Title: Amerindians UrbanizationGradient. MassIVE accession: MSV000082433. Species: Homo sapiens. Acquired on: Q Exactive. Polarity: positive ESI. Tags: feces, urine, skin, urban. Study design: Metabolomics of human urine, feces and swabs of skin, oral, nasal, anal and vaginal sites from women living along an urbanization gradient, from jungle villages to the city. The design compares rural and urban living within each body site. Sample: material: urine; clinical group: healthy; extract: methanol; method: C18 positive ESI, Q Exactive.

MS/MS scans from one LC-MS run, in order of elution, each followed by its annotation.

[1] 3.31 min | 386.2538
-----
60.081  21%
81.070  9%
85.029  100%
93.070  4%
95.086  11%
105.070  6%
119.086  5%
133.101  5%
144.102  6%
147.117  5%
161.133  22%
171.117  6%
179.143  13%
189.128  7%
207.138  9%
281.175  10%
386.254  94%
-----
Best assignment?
Level 3: CAR 13:2;O2 | C20H35NO6 | [M+H]+.
Fragment ions: 386.254 = C20H36NO6+ precursor | 281.175 = C16H25O4+ (loss of C4H11NO2) | 207.138 = C13H19O2+ (loss of C7H17NO4) | 189.128 = C13H17O+ (loss of C7H19NO5) | 179.143 = C12H19O+ | 171.117 = C13H15+ | 161.133 = C12H17+ | 147.117 = C11H15+ | 144.102 = C7H14NO2+ | 133.101 = C10H13+ | 119.086 = C9H11+ | 105.070 = C8H9+ | 95.086 = C7H11+ | 93.070 = C7H9+ | 85.029 = C4H5O2+ | 81.070 = C6H9+ | 60.081 = C3H10N+

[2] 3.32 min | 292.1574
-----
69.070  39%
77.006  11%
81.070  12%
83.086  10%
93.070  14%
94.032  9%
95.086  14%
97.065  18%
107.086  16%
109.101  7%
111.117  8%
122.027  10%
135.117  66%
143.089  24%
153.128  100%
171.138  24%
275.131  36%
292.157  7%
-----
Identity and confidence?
The ion is C13H26NO4S+. Likely class: Carboxylic acids and derivatives.
Fragment ions: 292.157 = C13H26NO4S+ precursor | 275.131 = C13H23O4S+ (loss of NH3) | 171.138 = C10H19O2+ (loss of C3H7NO2S) | 153.128 = C10H17O+ (loss of C3H9NO3S) | 143.089 = C8H15S+ (loss of C5H11NO4) | 135.117 = C10H15+ (loss of C3H11NO4S) | 122.027 = C3H8NO2S+ (loss of C10H18O2) | 111.117 = C8H15+ (loss of C5H11NO4S) | 109.101 = C8H13+ (loss of C5H13NO4S) | 107.086 = C8H11+ (loss of C5H15NO4S) | 97.065 = C6H9O+ (loss of C7H17NO3S) | 95.086 = C7H11+ (loss of C6H15NO4S) | 94.032 = C2H8NOS+ (loss of C11H18O3) | 93.070 = C7H9+ (loss of C6H17NO4S) | 83.086 = C6H11+ | 81.070 = C6H9+ | 77.006 = C2H5OS+ | 69.070 = C5H9+

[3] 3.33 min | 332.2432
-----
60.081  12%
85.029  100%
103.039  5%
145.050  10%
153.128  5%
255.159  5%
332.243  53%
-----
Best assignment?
Level 3: CAR 10:0;O | C17H33NO5 | [M+H]+.
Fragment ions: 332.243 = C17H34NO5+ precursor | 255.159 = C14H23O4+ (loss of C3H11NO) | 153.128 = C10H17O+ (loss of C7H17NO4) | 145.050 = C6H9O4+ (loss of C11H25NO) | 103.039 = C4H7O3+ | 85.029 = C4H5O2+ | 60.081 = C3H10N+

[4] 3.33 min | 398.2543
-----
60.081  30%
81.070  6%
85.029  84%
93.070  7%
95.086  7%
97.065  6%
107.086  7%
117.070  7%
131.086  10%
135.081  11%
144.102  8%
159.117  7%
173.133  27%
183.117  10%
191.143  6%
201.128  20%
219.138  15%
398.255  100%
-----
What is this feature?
Lipid: CAR 14:3;O2 (C21H35NO6, [M+H]+).
Fragment ions: 398.255 = C21H36NO6+ precursor | 219.138 = C14H19O2+ (loss of C7H17NO4) | 201.128 = C14H17O+ (loss of C7H19NO5) | 191.143 = C13H19O+ | 183.117 = C14H15+ | 173.133 = C13H17+ | 159.117 = C12H15+ | 144.102 = C7H14NO2+ | 135.081 = C9H11O+ | 131.086 = C10H11+ | 117.070 = C9H9+ | 107.086 = C8H11+ | 97.065 = C6H9O+ | 95.086 = C7H11+ | 93.070 = C7H9+ | 85.029 = C4H5O2+ | 81.070 = C6H9+ | 60.081 = C3H10N+

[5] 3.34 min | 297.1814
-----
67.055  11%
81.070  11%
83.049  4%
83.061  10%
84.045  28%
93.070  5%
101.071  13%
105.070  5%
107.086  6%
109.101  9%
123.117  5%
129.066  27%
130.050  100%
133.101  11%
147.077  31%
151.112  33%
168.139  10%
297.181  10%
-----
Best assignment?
Ion C15H25N2O4+, likely [M+H]+ of C15H24N2O4; structure open. Likely class: Carboxylic acids and derivatives.
Fragment ions: 297.181 = C15H25N2O4+ precursor | 168.139 = C10H18NO+ (loss of C5H7NO3) | 151.112 = C10H15O+ (loss of C5H10N2O3) | 147.077 = C5H11N2O3+ (loss of C10H14O) | 133.101 = C10H13+ (loss of C5H12N2O4) | 130.050 = C5H8NO3+ (loss of C10H17NO) | 129.066 = C5H9N2O2+ (loss of C10H16O2) | 123.117 = C9H15+ (loss of C6H10N2O4) | 109.101 = C8H13+ (loss of C7H12N2O4) | 107.086 = C8H11+ (loss of C7H14N2O4) | 105.070 = C8H9+ (loss of C7H16N2O4) | 101.071 = C4H9N2O+ (loss of C11H16O3) | 93.070 = C7H9+ | 84.045 = C4H6NO+ | 83.061 = C4H7N2+ | 83.049 = C5H7O+ | 81.070 = C6H9+ | 67.055 = C5H7+

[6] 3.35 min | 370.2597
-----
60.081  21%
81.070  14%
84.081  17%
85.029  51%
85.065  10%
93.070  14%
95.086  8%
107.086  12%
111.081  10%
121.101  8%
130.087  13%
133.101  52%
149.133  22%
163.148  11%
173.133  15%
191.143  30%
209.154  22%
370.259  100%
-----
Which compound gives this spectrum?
Lipid: CAR 13:2;O (C20H35NO5, [M+H]+). The places of the oxygens and of any double bond are not determined.
Fragment ions: 370.259 = C20H36NO5+ precursor | 209.154 = C13H21O2+ (loss of C7H15NO3) | 191.143 = C13H19O+ (loss of C7H17NO4) | 173.133 = C13H17+ (loss of C7H19NO5) | 163.148 = C12H19+ | 149.133 = C11H17+ | 133.101 = C10H13+ | 130.087 = C6H12NO2+ | 121.101 = C9H13+ | 111.081 = C7H11O+ | 107.086 = C8H11+ | 95.086 = C7H11+ | 93.070 = C7H9+ | 85.065 = C5H9O+ | 85.029 = C4H5O2+ | 84.081 = C5H10N+ | 81.070 = C6H9+ | 60.081 = C3H10N+

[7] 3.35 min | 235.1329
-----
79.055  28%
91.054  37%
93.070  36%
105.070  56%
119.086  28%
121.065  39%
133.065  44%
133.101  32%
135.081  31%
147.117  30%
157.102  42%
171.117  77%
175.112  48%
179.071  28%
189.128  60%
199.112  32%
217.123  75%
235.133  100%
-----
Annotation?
The ion is C14H19O3+.
Fragment ions: 235.133 = C14H19O3+ precursor | 217.123 = C14H17O2+ (loss of H2O) | 199.112 = C14H15O+ (loss of 2 H2O) | 189.128 = C13H17O+ (loss of CH2O2) | 179.071 = C10H11O3+ (loss of C4H8) | 175.112 = C12H15O+ (loss of C2H4O2) | 171.117 = C13H15+ (loss of CH2O2 + H2O) | 157.102 = C12H13+ (loss of C2H6O3) | 147.117 = C11H15+ (loss of C3H4O3) | 135.081 = C9H11O+ (loss of C5H8O2) | 133.101 = C10H13+ (loss of C4H6O3) | 133.065 = C9H9O+ (loss of C5H10O2) | 121.065 = C8H9O+ (loss of C6H10O2) | 119.086 = C9H11+ (loss of C5H8O3) | 105.070 = C8H9+ (loss of C6H10O3) | 93.070 = C7H9+ (loss of C7H10O3) | 91.054 = C7H7+ (loss of C7H12O3) | 79.055 = C6H7+ (loss of C8H12O3)

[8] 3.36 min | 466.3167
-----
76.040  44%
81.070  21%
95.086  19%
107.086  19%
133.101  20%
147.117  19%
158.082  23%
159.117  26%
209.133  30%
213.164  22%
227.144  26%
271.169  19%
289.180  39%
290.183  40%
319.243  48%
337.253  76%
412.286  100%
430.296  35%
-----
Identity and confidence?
[M+H]+ of C26H43NO6. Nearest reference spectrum glycocholic acid, CC(CCC(=O)NCC(=O)O)C1CCC2C3C(O)CC4CC(O)CCC4(C)C3CC(O)C12C; the fit is partial, so an isomer is as likely. Belongs to Steroids and steroid derivatives.
Fragment ions: 430.296 = C26H40NO4+ (loss of 2 H2O) | 412.286 = C26H38NO3+ (loss of 3 H2O) | 337.253 = C24H33O+ (loss of C2H11NO5) | 319.243 = C24H31+ (loss of C2H13NO6) | 227.144 = C16H19O+ | 213.164 = C16H21+ | 209.133 = C16H17+ | 159.117 = C12H15+ | 158.082 = C7H12NO3+ | 147.117 = C11H15+ | 133.101 = C10H13+ | 107.086 = C8H11+ | 95.086 = C7H11+ | 81.070 = C6H9+ | 76.040 = C2H6NO2+

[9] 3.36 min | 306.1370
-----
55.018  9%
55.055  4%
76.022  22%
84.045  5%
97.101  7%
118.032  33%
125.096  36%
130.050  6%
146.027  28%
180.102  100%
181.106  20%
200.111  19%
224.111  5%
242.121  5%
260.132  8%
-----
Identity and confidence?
Ion C13H24NO5S+, likely [M+H]+ of C13H23NO5S; structure open. Likely class: Carboxylic acids and derivatives.
Fragment ions: 260.132 = C12H22NO3S+ (loss of CH2O2) | 242.121 = C12H20NO2S+ (loss of CH2O2 + H2O) | 224.111 = C12H18NOS+ (loss of CH6O4) | 200.111 = C10H18NOS+ (loss of C3H6O4) | 180.102 = C10H14NO2+ (loss of C3H10O3S) | 146.027 = C5H8NO2S+ (loss of C8H16O3) | 130.050 = C5H8NO3+ (loss of C8H16O2S) | 125.096 = C8H13O+ (loss of C5H11NO4S) | 118.032 = C4H8NOS+ (loss of C9H16O4) | 97.101 = C7H13+ | 84.045 = C4H6NO+ | 76.022 = C2H6NS+ | 55.055 = C4H7+ | 55.018 = C3H3O+

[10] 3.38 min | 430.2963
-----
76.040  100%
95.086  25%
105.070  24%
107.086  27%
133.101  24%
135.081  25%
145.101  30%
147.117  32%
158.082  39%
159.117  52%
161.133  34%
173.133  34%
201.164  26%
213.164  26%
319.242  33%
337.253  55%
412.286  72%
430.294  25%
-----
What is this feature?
The ion is C26H40NO4+. Likely class: Steroids and steroid derivatives.
Fragment ions: 430.294 = C26H40NO4+ precursor | 412.286 = C26H38NO3+ (loss of H2O) | 337.253 = C24H33O+ (loss of C2H7NO3) | 319.242 = C24H31+ (loss of C2H9NO4) | 213.164 = C16H21+ | 201.164 = C15H21+ | 173.133 = C13H17+ | 161.133 = C12H17+ | 159.117 = C12H15+ | 158.082 = C7H12NO3+ | 147.117 = C11H15+ | 145.101 = C11H13+ | 135.081 = C9H11O+ | 133.101 = C10H13+ | 107.086 = C8H11+ | 105.070 = C8H9+ | 95.086 = C7H11+ | 76.040 = C2H6NO2+

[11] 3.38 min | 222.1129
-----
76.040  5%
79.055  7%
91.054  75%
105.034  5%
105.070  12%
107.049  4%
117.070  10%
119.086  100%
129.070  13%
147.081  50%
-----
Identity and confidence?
The ion is C12H16NO3+. Likely class: Carboxylic acids and derivatives.
Fragment ions: 147.081 = C10H11O+ (loss of C2H5NO2) | 129.070 = C10H9+ (loss of C2H7NO3) | 119.086 = C9H11+ (loss of C3H5NO3) | 117.070 = C9H9+ (loss of C3H7NO3) | 107.049 = C7H7O+ (loss of C5H9NO2) | 105.070 = C8H9+ (loss of C4H7NO3) | 105.034 = C7H5O+ (loss of C5H11NO2) | 91.054 = C7H7+ (loss of C5H9NO3) | 79.055 = C6H7+ (loss of C6H9NO3) | 76.040 = C2H6NO2+ (loss of C10H10O)

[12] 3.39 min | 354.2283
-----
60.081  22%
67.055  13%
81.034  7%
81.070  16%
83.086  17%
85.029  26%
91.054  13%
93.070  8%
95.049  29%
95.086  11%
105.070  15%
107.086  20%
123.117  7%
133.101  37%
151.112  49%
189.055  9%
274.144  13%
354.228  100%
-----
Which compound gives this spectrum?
Lipid: CAR 12:3;O (C19H31NO5, [M+H]+). The places of the oxygens and of any double bond are not determined.
Fragment ions: 354.228 = C19H32NO5+ precursor | 274.144 = C16H20NO3+ (loss of C3H12O2) | 189.055 = C11H9O3+ (loss of C8H23NO2) | 151.112 = C10H15O+ | 133.101 = C10H13+ | 123.117 = C9H15+ | 107.086 = C8H11+ | 105.070 = C8H9+ | 95.086 = C7H11+ | 95.049 = C6H7O+ | 93.070 = C7H9+ | 91.054 = C7H7+ | 85.029 = C4H5O2+ | 83.086 = C6H11+ | 81.070 = C6H9+ | 81.034 = C5H5O+ | 67.055 = C5H7+ | 60.081 = C3H10N+

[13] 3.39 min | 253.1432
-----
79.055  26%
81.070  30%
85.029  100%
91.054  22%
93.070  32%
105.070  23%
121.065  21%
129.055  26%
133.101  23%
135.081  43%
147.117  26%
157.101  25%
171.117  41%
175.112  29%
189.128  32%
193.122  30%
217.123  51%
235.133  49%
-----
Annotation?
The ion is C14H21O4+. May be an in-source fragment.
Fragment ions: 235.133 = C14H19O3+ (loss of H2O) | 217.123 = C14H17O2+ (loss of 2 H2O) | 193.122 = C12H17O2+ (loss of C2H4O2) | 189.128 = C13H17O+ (loss of CH2O2 + H2O) | 175.112 = C12H15O+ (loss of C2H6O3) | 171.117 = C13H15+ (loss of CH6O4) | 157.101 = C12H13+ (loss of C2H8O4) | 147.117 = C11H15+ (loss of C3H6O4) | 135.081 = C9H11O+ (loss of C5H10O3) | 133.101 = C10H13+ (loss of C4H8O4) | 129.055 = C6H9O3+ (loss of C8H12O) | 121.065 = C8H9O+ (loss of C6H12O3) | 105.070 = C8H9+ (loss of C6H12O4) | 93.070 = C7H9+ (loss of C7H12O4) | 91.054 = C7H7+ (loss of C7H14O4) | 85.029 = C4H5O2+ (loss of C10H16O2) | 81.070 = C6H9+ (loss of C8H12O4) | 79.055 = C6H7+ (loss of C8H14O4)

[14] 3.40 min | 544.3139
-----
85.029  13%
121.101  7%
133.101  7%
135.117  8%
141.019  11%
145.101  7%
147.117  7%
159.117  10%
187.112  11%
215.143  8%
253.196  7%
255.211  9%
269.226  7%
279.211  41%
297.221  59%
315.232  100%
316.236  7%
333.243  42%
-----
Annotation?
Ion C27H46NO10+, likely [M+NH4]+ of C27H42O10; structure open. Likely class: Steroids and steroid derivatives.
Fragment ions: 333.243 = C21H33O3+ | 315.232 = C21H31O2+ | 297.221 = C21H29O+ | 279.211 = C21H27+ | 269.226 = C20H29+ | 255.211 = C19H27+ | 253.196 = C19H25+ | 215.143 = C15H19O+ | 187.112 = C13H15O+ | 159.117 = C12H15+ | 147.117 = C11H15+ | 145.101 = C11H13+ | 141.019 = C6H5O4+ | 135.117 = C10H15+ | 133.101 = C10H13+ | 121.101 = C9H13+ | 85.029 = C4H5O2+

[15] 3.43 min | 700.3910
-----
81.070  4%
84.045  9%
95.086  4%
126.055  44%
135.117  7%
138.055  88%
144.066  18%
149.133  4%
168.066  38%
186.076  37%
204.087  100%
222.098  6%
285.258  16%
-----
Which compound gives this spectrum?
The ion is C35H58NO13+. Likely class: Steroids and steroid derivatives.
Fragment ions: 285.258 = C21H33+ | 222.098 = C8H16NO6+ | 204.087 = C8H14NO5+ | 186.076 = C8H12NO4+ | 168.066 = C8H10NO3+ | 149.133 = C11H17+ | 144.066 = C6H10NO3+ | 138.055 = C7H8NO2+ | 135.117 = C10H15+ | 126.055 = C6H8NO2+ | 95.086 = C7H11+ | 84.045 = C4H6NO+ | 81.070 = C6H9+

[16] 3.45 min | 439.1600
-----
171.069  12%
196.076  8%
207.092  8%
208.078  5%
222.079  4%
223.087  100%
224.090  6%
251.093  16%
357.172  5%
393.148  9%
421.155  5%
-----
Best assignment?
Not annotated.

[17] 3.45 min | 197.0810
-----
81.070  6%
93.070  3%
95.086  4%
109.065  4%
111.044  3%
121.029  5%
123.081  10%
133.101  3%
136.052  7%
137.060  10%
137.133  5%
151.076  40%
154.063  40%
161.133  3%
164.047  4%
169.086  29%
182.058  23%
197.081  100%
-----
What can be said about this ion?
The ion is C10H13O4+.
Fragment ions: 197.081 = C10H13O4+ precursor | 182.058 = C9H10O4+• | 169.086 = C9H13O3+ (loss of CO) | 154.063 = C8H10O3+• | 151.076 = C9H11O2+ (loss of CH2O2) | 137.060 = C8H9O2+ (loss of C2H4O2) | 136.052 = C8H8O2+• | 123.081 = C8H11O+ (loss of C2H2O3) | 121.029 = C7H5O2+ (loss of C3H8O2) | 111.044 = C6H7O2+ (loss of C4H6O2) | 109.065 = C7H9O+ (loss of C3H4O3) | 95.086 = C7H11+ (loss of C3H2O4) | 93.070 = C7H9+ (loss of C3H4O4) | 81.070 = C6H9+ (loss of C4H4O4)

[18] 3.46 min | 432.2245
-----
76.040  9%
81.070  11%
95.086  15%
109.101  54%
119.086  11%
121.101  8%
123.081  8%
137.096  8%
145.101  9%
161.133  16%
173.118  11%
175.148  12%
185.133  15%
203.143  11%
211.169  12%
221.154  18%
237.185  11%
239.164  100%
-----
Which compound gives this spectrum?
The ion is C20H34NO9+.
Fragment ions: 239.164 = C14H23O3+ (loss of C6H11NO6) | 237.185 = C15H25O2+ (loss of C5H9NO7) | 221.154 = C14H21O2+ | 211.169 = C13H23O2+ | 203.143 = C14H19O+ | 185.133 = C14H17+ | 175.148 = C13H19+ | 173.118 = C9H17O3+ | 161.133 = C12H17+ | 145.101 = C11H13+ | 137.096 = C9H13O+ | 123.081 = C8H11O+ | 121.101 = C9H13+ | 119.086 = C9H11+ | 109.101 = C8H13+ | 95.086 = C7H11+ | 81.070 = C6H9+

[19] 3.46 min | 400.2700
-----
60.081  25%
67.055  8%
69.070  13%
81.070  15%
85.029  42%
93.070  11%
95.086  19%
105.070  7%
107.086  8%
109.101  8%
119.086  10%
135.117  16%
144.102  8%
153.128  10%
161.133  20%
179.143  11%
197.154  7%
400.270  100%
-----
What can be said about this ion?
acylcarnitine; CAR 14:2;O2; C21H37NO6; [M+H]+. Only the carbons, unsaturation and extra oxygens of the chain are known.
Fragment ions: 400.270 = C21H38NO6+ precursor | 197.154 = C12H21O2+ | 179.143 = C12H19O+ | 161.133 = C12H17+ | 153.128 = C10H17O+ | 144.102 = C7H14NO2+ | 135.117 = C10H15+ | 119.086 = C9H11+ | 109.101 = C8H13+ | 107.086 = C8H11+ | 105.070 = C8H9+ | 95.086 = C7H11+ | 93.070 = C7H9+ | 85.029 = C4H5O2+ | 81.070 = C6H9+ | 69.070 = C5H9+ | 67.055 = C5H7+ | 60.081 = C3H10N+

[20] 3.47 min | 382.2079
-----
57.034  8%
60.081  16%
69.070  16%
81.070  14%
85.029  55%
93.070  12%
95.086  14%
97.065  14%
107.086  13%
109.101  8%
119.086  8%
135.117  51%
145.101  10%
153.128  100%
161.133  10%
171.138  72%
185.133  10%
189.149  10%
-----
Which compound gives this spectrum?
Ion C16H32NO9+, likely [M+NH4]+ of C16H28O9; structure open.
Fragment ions: 189.149 = C10H21O3+ (loss of C6H11NO6) | 185.133 = C14H17+ (loss of C2H15NO9) | 171.138 = C10H19O2+ | 161.133 = C12H17+ | 153.128 = C10H17O+ | 145.101 = C11H13+ | 135.117 = C10H15+ | 119.086 = C9H11+ | 109.101 = C8H13+ | 107.086 = C8H11+ | 97.065 = C6H9O+ | 95.086 = C7H11+ | 93.070 = C7H9+ | 85.029 = C4H5O2+ | 81.070 = C6H9+ | 69.070 = C5H9+ | 57.034 = C3H5O+

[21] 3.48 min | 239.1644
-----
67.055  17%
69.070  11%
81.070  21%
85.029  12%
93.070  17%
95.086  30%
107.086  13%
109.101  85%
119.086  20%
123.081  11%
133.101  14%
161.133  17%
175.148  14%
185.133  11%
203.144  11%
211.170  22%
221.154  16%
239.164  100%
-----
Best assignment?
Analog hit: 5-hydroxyculmorin | CC1(C)C(O)CCC2(C)C3C(O)CC2(C)C(O)C31 | [M+H-H2O]+ | delta +1.9793 | +O -CH2. 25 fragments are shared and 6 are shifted. Ion formula C14H23O3+. The scaffold is a hypothesis. Co-elutes with 18, which gives this ion as a fragment: possibly formed in the source.
Fragment ions: 239.164 = C14H23O3+ precursor | 221.154 = C14H21O2+ (loss of H2O) | 203.144 = C14H19O+ (loss of 2 H2O) | 175.148 = C13H19+ (loss of CH2O2 + H2O) | 161.133 = C12H17+ (loss of C2H6O3) | 133.101 = C10H13+ (loss of C4H10O3) | 123.081 = C8H11O+ (loss of C6H12O2) | 119.086 = C9H11+ (loss of C5H12O3) | 109.101 = C8H13+ (loss of C6H10O3) | 107.086 = C8H11+ (loss of C6H12O3) | 95.086 = C7H11+ (loss of C7H12O3) | 93.070 = C7H9+ (loss of C7H14O3) | 81.070 = C6H9+ (loss of C8H14O3) | 69.070 = C5H9+ (loss of C9H14O3) | 67.055 = C5H7+ (loss of C9H16O3)

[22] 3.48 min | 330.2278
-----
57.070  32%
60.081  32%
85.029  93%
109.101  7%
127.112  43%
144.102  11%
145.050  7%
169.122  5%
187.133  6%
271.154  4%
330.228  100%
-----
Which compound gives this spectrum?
acylcarnitine; CAR 10:1;O; C17H31NO5; [M+H]+. Only the carbons, unsaturation and extra oxygens of the chain are known.
Fragment ions: 330.228 = C17H32NO5+ precursor | 271.154 = C14H23O5+ (loss of C3H9N) | 187.133 = C10H19O3+ (loss of C7H13NO2) | 169.122 = C10H17O2+ (loss of C7H15NO3) | 145.050 = C6H9O4+ (loss of C11H23NO) | 144.102 = C7H14NO2+ (loss of C10H18O3) | 127.112 = C8H15O+ | 109.101 = C8H13+ | 85.029 = C4H5O2+ | 60.081 = C3H10N+ | 57.070 = C4H9+

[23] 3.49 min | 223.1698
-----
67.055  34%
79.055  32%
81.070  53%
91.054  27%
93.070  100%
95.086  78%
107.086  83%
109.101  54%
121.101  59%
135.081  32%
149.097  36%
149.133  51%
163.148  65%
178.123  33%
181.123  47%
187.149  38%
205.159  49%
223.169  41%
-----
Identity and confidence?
The ion is C14H23O2+.
Fragment ions: 223.169 = C14H23O2+ precursor | 205.159 = C14H21O+ (loss of H2O) | 187.149 = C14H19+ (loss of 2 H2O) | 181.123 = C11H17O2+ (loss of C3H6) | 163.148 = C12H19+ (loss of C2H4O2) | 149.133 = C11H17+ (loss of C3H6O2) | 149.097 = C10H13O+ (loss of C4H10O) | 135.081 = C9H11O+ (loss of C5H12O) | 121.101 = C9H13+ (loss of C5H10O2) | 109.101 = C8H13+ (loss of C6H10O2) | 107.086 = C8H11+ (loss of C6H12O2) | 95.086 = C7H11+ (loss of C7H12O2) | 93.070 = C7H9+ (loss of C7H14O2) | 91.054 = C7H7+ (loss of C7H16O2) | 81.070 = C6H9+ (loss of C8H14O2) | 79.055 = C6H7+ (loss of C8H16O2) | 67.055 = C5H7+ (loss of C9H16O2)

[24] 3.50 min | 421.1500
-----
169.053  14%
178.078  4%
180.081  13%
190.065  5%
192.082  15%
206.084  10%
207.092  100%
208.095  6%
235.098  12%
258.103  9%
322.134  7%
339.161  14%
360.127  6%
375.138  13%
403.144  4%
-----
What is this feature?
Unknown.

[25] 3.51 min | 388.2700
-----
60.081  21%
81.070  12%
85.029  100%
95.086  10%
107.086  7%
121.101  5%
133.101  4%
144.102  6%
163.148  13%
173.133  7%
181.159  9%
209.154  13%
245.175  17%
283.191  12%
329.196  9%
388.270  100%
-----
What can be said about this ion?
Fragments are those of a acylcarnitine. Mass fits CAR 13:1;O2, C20H37NO6, as [M+H]+. Only the carbons, unsaturation and extra oxygens of the chain are known.
Fragment ions: 388.270 = C20H38NO6+ precursor | 329.196 = C17H29O6+ (loss of C3H9N) | 283.191 = C16H27O4+ (loss of C4H11NO2) | 245.175 = C13H25O4+ (loss of C7H13NO2) | 209.154 = C13H21O2+ (loss of C7H17NO4) | 181.159 = C12H21O+ | 173.133 = C13H17+ | 163.148 = C12H19+ | 144.102 = C7H14NO2+ | 133.101 = C10H13+ | 121.101 = C9H13+ | 107.086 = C8H11+ | 95.086 = C7H11+ | 85.029 = C4H5O2+ | 81.070 = C6H9+ | 60.081 = C3H10N+

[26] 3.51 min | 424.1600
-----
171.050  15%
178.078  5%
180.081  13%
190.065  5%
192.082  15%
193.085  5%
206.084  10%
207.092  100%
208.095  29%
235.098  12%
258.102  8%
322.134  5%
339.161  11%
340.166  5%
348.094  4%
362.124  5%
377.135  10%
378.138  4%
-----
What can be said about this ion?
No annotation.

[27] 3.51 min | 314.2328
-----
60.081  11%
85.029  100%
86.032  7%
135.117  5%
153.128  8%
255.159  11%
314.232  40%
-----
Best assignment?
Fragments are those of a acylcarnitine. Mass fits CAR 10:1, C17H31NO4, as [M+H]+.
Fragment ions: 314.232 = C17H32NO4+ precursor | 255.159 = C14H23O4+ (loss of C3H9N) | 153.128 = C10H17O+ (loss of C7H15NO3) | 135.117 = C10H15+ (loss of C7H17NO4) | 85.029 = C4H5O2+ | 60.081 = C3H10N+

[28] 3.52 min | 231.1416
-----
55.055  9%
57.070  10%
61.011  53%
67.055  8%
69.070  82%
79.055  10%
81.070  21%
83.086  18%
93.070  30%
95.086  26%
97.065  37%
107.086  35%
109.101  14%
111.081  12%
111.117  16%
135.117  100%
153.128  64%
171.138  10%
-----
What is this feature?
The ion is C12H23O2S+.
Fragment ions: 171.138 = C10H19O2+ (loss of C2H4S) | 153.128 = C10H17O+ (loss of C2H6OS) | 135.117 = C10H15+ (loss of C2H8O2S) | 111.117 = C8H15+ (loss of C4H8O2S) | 111.081 = C7H11O+ (loss of C5H12OS) | 109.101 = C8H13+ (loss of C4H10O2S) | 107.086 = C8H11+ (loss of C4H12O2S) | 97.065 = C6H9O+ (loss of C6H14OS) | 95.086 = C7H11+ (loss of C5H12O2S) | 93.070 = C7H9+ (loss of C5H14O2S) | 83.086 = C6H11+ (loss of C6H12O2S) | 81.070 = C6H9+ (loss of C6H14O2S) | 79.055 = C6H7+ (loss of C6H16O2S) | 69.070 = C5H9+ (loss of C7H14O2S) | 67.055 = C5H7+ (loss of C7H16O2S) | 61.011 = C2H5S+ (loss of C10H18O2) | 57.070 = C4H9+ (loss of C8H14O2S) | 55.055 = C4H7+ (loss of C8H16O2S)

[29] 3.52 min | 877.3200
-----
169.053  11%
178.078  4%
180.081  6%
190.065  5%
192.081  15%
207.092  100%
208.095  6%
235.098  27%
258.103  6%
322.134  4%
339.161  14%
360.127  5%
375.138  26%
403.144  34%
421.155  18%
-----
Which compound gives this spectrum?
No annotation.
